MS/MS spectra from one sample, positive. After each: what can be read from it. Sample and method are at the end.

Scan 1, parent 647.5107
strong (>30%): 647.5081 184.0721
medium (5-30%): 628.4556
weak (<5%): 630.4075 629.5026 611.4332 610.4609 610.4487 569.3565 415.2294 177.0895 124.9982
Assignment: sphingomyelin; SM 30:1;O2; C35H71N2O6P; [M+H]+. Sum composition; the individual chains are not resolved. Retention time: 263 s.
Peak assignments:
- 647.5081 = C35H72N2O6P+ precursor
- 184.0721 = C5H15NO4P+

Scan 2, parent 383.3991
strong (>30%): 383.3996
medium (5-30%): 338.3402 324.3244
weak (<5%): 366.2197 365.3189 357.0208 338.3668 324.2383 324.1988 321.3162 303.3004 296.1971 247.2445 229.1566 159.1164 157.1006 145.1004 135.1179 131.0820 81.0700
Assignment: Composition C24H51N2O+; not identified further. Retention time: 270 s.
Structure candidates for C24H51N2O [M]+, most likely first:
- trimethyl-[3-(octadecanoylamino)propyl]azanium, CCCCCCCCCCCCCCCCCC(=O)NCCC[N+](C)(C)C, p=44%
- something else, p=56%
Peak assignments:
- 383.3996 = C24H51N2O+ precursor
- 338.3402 = C22H44NO+ (loss of C2H7N)
- 324.3244 = C21H42NO+ (loss of C3H9N)
- 81.0700 = C6H9+

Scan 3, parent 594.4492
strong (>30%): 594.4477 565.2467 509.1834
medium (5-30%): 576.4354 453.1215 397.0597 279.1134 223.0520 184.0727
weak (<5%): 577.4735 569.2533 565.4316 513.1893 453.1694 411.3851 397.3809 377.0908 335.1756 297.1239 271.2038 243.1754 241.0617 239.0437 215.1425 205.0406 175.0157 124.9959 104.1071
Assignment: Level 3: LPC 23:0 | C31H64NO7P | [M+H]+. Retention time: 285 s.
Peak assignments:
- 594.4477 = C31H65NO7P+ precursor
- 576.4354 = C31H63NO6P+ (loss of H2O)
- 397.3809 = C29H49+ (loss of C2H16NO7P)
- 279.1134 = C15H20O3P+
- 271.2038 = C19H27O+
- 241.0617 = C11H14O4P+
- 223.0520 = C11H12O3P+
- 184.0727 = C5H15NO4P+
- 104.1071 = C5H14NO+

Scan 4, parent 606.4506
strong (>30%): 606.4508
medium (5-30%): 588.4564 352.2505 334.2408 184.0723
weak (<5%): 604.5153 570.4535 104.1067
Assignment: LPC 24:1, C32H64NO7P, [M+H]+; lysophosphatidylcholine by its class-specific fragments. The chain is known only by its carbons and double bonds. Retention time: 262 s.
Peak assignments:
- 606.4508 = C32H65NO7P+ precursor
- 184.0723 = C5H15NO4P+
- 104.1067 = C5H14NO+

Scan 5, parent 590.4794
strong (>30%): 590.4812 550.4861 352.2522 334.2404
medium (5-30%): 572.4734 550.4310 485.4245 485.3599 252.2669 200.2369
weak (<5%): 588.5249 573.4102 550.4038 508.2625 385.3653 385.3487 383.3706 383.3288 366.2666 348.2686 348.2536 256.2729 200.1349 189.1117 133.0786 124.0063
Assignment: Likely formula C33H67NO5S ([M+H]+, ion C33H68NO5S+). Likely class: Fatty Acyls. Retention time: 300 s.
Structure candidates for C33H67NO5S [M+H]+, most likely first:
- 2-(hexadecanoylamino)-3-hydroxyheptadecane-1-sulfonic acid, CCCCCCCCCCCCCCCC(=O)NC(CS(=O)(=O)O)C(O)CCCCCCCCCCCCCC, p=45%
- CC(C)CCCCCCCCCCCCC(=O)NC(CS(=O)(=O)O)C(O)CCCCCCCCCCCC(C)C (in silico), p=3%
- something else, p=52%
Peak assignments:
- 590.4812 = C33H68NO5S+ precursor
- 572.4734 = C33H66NO4S+ (loss of H2O)
- 383.3706 = C25H51S+
- 366.2666 = C18H40NO4S+
- 352.2522 = C17H38NO4S+
- 334.2404 = C17H36NO3S+
- 252.2669 = C17H34N+
- 200.2369 = C13H30N+

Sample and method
Organism or sample type: Mus musculus
Material: plasma
Time: 10 months
Treatment: maternal Mediterranean high-fat diet, no BPA
Data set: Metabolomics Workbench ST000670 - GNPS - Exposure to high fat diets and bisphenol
Tags: Metabolomics Workbench, ST000670, MS analysis
Accession: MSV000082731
